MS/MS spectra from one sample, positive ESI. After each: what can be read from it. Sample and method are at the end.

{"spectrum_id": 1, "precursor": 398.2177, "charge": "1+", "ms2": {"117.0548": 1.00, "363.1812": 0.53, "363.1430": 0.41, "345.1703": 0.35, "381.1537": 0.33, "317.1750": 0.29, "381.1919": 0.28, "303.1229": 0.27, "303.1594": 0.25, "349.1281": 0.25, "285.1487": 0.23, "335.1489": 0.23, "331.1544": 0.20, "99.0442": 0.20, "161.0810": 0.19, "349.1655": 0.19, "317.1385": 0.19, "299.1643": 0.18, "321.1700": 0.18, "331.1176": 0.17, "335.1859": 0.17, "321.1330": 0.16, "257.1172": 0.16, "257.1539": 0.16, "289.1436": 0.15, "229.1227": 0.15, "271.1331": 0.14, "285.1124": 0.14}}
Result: Assigned ions: 381.1919 C20H29O7+, 363.1812 C20H27O6+, 345.1703 C20H25O5+, 317.1750 C19H25O4+, 303.1229 C17H19O5+, 117.0548 C5H9O3+. Likely formula C20H28O7 ([M+NH4]+, ion C20H32NO7+). (p = 0.97). Elutes at 6.7 min.

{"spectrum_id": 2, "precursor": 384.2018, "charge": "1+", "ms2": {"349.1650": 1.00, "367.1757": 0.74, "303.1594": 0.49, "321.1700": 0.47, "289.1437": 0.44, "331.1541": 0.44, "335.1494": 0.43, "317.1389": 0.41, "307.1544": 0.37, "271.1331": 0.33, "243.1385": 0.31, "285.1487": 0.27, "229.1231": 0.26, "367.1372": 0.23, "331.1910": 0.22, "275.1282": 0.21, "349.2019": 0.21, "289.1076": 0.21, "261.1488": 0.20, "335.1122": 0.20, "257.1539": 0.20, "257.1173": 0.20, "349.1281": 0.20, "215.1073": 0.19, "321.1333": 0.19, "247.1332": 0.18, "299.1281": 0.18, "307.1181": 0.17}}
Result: Fragments: 367.1757 C19H27O7+, 349.1650 C19H25O6+, 321.1700 C18H25O5+, 303.1594 C18H23O4+. Likely formula C19H26O7 ([M+NH4]+, ion C19H30NO7+). (p = 0.97). Elutes at 6.8 min.

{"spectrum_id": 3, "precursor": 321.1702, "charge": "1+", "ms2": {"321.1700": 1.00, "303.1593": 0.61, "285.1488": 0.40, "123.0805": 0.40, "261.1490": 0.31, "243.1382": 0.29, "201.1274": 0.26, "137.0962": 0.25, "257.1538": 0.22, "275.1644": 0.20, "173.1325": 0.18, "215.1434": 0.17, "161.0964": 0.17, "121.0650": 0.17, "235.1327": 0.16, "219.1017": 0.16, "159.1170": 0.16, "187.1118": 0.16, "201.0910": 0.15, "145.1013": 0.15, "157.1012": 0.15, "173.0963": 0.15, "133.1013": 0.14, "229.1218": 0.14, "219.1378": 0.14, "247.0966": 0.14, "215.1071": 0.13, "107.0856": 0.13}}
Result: Main product ions: 303.1593 C18H23O4+, 285.1488 C18H21O3+, 261.1490 C16H21O3+, 123.0805 C8H11O+. Ion formula C18H25O5+; adduct and structure open. (p = 1.00). Elutes at 6.7 min.

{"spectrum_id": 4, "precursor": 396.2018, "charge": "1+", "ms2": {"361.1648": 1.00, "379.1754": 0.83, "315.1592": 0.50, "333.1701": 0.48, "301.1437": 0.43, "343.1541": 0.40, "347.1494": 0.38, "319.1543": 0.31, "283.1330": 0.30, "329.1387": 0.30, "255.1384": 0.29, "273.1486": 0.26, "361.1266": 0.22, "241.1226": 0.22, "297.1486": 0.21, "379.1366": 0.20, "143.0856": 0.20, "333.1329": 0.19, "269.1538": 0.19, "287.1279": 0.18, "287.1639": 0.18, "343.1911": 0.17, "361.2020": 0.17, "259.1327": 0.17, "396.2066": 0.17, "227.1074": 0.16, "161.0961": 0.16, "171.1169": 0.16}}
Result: Fragment formulas: 379.1754 C20H27O7+, 361.1648 C20H25O6+, 343.1541 C20H23O5+, 333.1701 C19H25O5+, 315.1592 C19H23O4+, 301.1437 C18H21O4+. Likely formula C20H26O7 ([M+NH4]+, ion C20H30NO7+). (p = 0.97). Elutes at 6.7 min.

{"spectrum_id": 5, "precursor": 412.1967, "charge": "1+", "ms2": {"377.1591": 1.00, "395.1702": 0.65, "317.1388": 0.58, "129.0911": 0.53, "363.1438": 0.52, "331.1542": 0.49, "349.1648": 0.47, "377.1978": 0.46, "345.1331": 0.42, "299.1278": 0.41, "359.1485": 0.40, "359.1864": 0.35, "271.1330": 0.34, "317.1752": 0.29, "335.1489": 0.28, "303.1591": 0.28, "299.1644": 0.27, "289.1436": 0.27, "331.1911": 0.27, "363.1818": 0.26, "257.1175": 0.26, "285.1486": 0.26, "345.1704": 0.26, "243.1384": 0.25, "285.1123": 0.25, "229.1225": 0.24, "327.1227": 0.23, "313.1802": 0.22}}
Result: Fragment formulas: 395.1702 C20H27O8+, 377.1591 C20H25O7+, 317.1388 C18H21O5+, 129.0911 C7H13O2+. Likely formula C20H26O8 ([M+NH4]+, ion C20H30NO8+). (p = 0.97). Elutes at 6.9 min.

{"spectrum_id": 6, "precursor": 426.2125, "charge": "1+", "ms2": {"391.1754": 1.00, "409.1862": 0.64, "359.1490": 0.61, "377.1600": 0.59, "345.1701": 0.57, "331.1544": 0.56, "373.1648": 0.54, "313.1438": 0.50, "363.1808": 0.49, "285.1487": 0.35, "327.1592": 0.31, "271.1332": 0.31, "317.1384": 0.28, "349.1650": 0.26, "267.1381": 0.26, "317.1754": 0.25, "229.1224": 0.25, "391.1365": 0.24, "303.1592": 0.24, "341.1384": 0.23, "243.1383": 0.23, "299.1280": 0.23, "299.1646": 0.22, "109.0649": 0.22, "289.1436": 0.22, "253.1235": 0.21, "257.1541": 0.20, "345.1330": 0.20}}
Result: Peaks explained: 409.1862 C21H29O8+, 391.1754 C21H27O7+, 377.1600 C20H25O7+, 359.1490 C20H23O6+. Likely formula C21H28O8 ([M+NH4]+, ion C21H32NO8+). (p = 0.96). Elutes at 6.7 min.

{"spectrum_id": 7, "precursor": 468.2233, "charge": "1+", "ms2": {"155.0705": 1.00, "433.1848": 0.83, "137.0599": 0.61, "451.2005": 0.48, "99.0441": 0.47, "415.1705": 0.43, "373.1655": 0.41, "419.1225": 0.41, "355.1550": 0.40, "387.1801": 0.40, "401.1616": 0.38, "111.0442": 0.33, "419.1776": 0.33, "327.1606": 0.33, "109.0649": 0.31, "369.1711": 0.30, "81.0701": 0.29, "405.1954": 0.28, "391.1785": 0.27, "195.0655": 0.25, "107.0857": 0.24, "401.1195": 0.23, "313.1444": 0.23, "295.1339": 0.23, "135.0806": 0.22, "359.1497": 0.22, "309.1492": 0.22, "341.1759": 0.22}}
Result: Fragment formulas: 155.0705 C8H11O3+, 137.0599 C8H9O2+. Likely formula C23H30O9 ([M+NH4]+, ion C23H34NO9+). (p = 0.98). Elutes at 6.7 min.

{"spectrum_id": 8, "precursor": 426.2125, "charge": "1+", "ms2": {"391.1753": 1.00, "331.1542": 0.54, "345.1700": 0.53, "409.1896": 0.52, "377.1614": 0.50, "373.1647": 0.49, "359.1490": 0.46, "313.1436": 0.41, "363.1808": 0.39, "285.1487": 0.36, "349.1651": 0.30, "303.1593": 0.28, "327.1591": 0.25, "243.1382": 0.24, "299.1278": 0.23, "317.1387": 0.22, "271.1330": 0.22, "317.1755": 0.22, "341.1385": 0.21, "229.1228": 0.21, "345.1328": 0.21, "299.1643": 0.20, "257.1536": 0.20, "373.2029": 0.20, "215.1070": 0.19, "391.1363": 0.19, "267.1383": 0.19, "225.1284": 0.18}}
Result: Likely formula C21H28O8 ([M+NH4]+, ion C21H32NO8+). (p = 0.96). Elutes at 6.8 min.

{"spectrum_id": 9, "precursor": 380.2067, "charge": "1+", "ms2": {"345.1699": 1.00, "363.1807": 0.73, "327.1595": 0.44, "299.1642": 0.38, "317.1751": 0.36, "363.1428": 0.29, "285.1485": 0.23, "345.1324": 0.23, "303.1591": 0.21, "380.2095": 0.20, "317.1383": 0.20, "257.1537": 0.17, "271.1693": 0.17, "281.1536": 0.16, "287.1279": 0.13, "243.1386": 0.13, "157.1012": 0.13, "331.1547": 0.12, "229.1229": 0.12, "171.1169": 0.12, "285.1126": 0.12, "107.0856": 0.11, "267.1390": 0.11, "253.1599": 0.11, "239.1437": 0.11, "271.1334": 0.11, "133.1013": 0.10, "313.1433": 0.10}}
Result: Main product ions: 363.1807 C20H27O6+, 345.1699 C20H25O5+, 327.1595 C20H23O4+. Likely formula C20H26O6 ([M+NH4]+, ion C20H30NO6+). (p = 0.97). Elutes at 6.9 min.

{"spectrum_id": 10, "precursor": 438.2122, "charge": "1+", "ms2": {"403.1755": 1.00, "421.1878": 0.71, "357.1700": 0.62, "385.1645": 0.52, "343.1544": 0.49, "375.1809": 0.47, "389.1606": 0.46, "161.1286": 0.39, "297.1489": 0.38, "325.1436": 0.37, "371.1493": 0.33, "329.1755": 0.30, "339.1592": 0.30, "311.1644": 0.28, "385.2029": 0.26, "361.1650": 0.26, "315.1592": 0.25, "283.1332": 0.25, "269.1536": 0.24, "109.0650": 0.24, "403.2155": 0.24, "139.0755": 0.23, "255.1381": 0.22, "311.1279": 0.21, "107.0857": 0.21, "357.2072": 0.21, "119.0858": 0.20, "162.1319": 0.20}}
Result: Likely formula C22H28O8 ([M+NH4]+, ion C22H32NO8+). (p = 0.95). Elutes at 6.7 min.

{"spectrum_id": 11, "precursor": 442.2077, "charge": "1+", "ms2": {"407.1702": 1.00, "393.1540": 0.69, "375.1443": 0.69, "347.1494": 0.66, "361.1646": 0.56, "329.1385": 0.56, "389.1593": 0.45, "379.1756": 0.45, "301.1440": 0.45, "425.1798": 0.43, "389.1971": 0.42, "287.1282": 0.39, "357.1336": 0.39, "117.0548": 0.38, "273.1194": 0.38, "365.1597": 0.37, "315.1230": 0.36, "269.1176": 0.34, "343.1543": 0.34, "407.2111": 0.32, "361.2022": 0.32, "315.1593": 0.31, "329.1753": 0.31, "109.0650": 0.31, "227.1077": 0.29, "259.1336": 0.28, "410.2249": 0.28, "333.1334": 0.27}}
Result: Fragment formulas: 407.1702 C21H27O8+, 393.1540 C20H25O8+, 375.1443 C20H23O7+, 361.1646 C20H25O6+, 347.1494 C19H23O6+, 329.1385 C19H21O5+. Ion formula C21H32NO9+; adduct and structure open. (p = 1.00). Elutes at 6.7 min.

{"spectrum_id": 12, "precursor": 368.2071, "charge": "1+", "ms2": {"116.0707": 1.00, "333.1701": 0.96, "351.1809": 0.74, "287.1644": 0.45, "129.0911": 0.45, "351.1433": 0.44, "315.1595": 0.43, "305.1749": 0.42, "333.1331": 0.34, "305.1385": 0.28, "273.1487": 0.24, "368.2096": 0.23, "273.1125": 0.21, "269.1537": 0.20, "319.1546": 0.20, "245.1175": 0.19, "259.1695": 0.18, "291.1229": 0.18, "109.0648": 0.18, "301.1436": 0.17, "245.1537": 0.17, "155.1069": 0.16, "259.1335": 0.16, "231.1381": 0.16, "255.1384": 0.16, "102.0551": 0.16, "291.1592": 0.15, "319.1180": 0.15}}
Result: Assigned ions: 351.1809 C19H27O6+, 333.1701 C19H25O5+. Ion formula C19H30NO6+; adduct and structure open. (p = 1.00). Elutes at 6.8 min.

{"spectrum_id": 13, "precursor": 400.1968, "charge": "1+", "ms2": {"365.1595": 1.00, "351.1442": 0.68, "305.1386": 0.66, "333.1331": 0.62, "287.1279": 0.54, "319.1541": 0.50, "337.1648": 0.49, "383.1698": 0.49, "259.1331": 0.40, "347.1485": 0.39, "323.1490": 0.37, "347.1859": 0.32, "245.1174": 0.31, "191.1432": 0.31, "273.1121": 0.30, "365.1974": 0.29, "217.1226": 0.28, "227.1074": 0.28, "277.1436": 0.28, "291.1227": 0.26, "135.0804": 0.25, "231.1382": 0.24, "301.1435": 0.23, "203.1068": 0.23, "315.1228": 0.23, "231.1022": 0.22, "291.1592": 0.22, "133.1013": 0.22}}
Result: Assigned ions: 365.1595 C19H25O7+, 351.1442 C18H23O7+, 333.1331 C18H21O6+, 305.1386 C17H21O5+. Likely formula C19H26O8 ([M+NH4]+, ion C19H30NO8+). (p = 0.98). Elutes at 6.7 min.

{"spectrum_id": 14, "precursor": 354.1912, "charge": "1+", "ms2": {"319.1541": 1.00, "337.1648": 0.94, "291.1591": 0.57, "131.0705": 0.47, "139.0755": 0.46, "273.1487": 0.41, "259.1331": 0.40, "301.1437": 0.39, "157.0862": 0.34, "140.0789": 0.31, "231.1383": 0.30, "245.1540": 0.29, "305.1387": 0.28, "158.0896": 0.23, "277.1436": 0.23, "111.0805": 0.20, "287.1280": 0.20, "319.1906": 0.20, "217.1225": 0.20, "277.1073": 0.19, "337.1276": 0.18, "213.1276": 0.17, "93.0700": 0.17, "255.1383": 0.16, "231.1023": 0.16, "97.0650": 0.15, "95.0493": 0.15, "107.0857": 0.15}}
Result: Fragment formulas: 337.1648 C18H25O6+, 319.1541 C18H23O5+, 291.1591 C17H23O4+. Likely formula C18H24O6 ([M+NH4]+, ion C18H28NO6+). (p = 0.99). Elutes at 6.8 min.

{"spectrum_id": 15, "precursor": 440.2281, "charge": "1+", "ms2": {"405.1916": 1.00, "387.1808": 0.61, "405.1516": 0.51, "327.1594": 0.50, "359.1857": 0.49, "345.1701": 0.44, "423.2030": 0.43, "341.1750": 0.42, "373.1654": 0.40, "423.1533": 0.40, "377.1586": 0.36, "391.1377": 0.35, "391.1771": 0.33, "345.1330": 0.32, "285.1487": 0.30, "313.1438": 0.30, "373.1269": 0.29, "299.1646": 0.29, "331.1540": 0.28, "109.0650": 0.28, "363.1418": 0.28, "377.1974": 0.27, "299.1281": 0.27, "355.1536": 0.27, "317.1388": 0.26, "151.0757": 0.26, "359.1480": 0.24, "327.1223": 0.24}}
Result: Assigned ions: 405.1916 C22H29O7+, 387.1808 C22H27O6+, 359.1857 C21H27O5+, 327.1594 C20H23O4+. Likely formula C22H30O8 ([M+NH4]+, ion C22H34NO8+). (p = 0.96). Elutes at 6.8 min.

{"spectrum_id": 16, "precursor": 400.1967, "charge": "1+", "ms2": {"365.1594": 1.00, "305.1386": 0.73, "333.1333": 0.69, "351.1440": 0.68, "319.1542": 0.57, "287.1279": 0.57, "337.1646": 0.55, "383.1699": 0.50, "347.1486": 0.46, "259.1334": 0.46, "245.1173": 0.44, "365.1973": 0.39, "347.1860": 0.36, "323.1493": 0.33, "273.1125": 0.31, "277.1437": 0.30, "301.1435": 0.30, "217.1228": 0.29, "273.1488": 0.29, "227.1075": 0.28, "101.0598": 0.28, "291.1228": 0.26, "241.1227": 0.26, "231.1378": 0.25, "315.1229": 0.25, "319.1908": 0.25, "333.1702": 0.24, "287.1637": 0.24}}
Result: Fragments: 365.1594 C19H25O7+, 333.1333 C18H21O6+, 305.1386 C17H21O5+. Likely formula C19H26O8 ([M+NH4]+, ion C19H30NO8+). (p = 0.98). Elutes at 6.8 min.

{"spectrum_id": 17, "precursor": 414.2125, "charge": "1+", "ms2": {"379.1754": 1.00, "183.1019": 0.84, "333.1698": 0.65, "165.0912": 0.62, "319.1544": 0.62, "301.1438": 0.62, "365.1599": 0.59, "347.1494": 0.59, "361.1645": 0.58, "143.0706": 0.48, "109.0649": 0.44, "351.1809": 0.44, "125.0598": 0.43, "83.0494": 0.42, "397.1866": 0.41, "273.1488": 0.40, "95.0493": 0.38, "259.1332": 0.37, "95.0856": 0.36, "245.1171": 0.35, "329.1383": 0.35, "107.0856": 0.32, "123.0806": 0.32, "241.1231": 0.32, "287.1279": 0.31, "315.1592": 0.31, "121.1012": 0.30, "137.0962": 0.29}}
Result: Peaks explained: 379.1754 C20H27O7+, 333.1698 C19H25O5+, 183.1019 C10H15O3+, 165.0912 C10H13O2+. Likely formula C20H28O8 ([M+NH4]+, ion C20H32NO8+). (p = 0.98). Elutes at 6.8 min.

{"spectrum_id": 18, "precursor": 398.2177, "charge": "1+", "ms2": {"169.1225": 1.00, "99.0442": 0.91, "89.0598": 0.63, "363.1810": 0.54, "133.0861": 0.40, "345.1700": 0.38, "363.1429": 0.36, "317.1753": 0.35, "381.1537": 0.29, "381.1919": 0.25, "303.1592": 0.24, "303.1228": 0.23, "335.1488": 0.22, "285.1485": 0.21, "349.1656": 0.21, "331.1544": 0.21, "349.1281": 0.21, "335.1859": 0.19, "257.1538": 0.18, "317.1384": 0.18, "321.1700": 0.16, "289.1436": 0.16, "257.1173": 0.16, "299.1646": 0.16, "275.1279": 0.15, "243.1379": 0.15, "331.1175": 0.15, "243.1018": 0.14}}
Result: Fragments: 169.1225 C10H17O2+, 99.0442 C5H7O2+. Likely formula C20H28O7 ([M+NH4]+, ion C20H32NO7+). (p = 0.98). Elutes at 6.9 min.

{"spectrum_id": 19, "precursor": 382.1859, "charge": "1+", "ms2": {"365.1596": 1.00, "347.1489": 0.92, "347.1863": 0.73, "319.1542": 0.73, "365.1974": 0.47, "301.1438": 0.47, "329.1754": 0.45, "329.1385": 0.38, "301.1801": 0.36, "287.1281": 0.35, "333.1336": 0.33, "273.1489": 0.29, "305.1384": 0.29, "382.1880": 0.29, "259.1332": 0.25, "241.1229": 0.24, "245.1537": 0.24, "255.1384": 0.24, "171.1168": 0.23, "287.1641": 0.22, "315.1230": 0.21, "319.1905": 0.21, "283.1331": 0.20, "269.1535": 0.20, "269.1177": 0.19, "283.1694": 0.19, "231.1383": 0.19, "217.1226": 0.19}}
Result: Fragment formulas: 365.1596 C19H25O7+, 347.1489 C19H23O6+, 319.1542 C18H23O5+, 301.1438 C18H21O4+. Likely formula C19H24O7 ([M+NH4]+, ion C19H28NO7+). (p = 0.95). Elutes at 6.7 min.

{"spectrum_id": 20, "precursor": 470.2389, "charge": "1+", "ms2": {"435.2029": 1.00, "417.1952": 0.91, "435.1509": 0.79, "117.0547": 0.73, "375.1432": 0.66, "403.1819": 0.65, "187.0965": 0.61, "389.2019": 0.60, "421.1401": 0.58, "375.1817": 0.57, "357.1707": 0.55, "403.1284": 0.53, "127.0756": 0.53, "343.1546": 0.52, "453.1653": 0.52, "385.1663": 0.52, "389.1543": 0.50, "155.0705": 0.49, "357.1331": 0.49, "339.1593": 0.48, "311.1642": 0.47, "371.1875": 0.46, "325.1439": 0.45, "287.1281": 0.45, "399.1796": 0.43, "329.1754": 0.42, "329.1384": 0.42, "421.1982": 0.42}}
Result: Main product ions: 435.2029 C23H31O8+, 375.1817 C21H27O6+, 375.1432 C20H23O7+, 357.1707 C21H25O5+, 187.0965 C9H15O4+, 117.0547 C5H9O3+. Likely formula C23H32O9 ([M+NH4]+, ion C23H36NO9+). (p = 0.93). Elutes at 6.7 min.

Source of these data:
Source given for the study: Ocean Environmental Samples
Mass spectrometer: Q Exactive
Run details: method: Q Exactive
Data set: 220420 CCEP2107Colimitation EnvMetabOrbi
Tags: Ocean
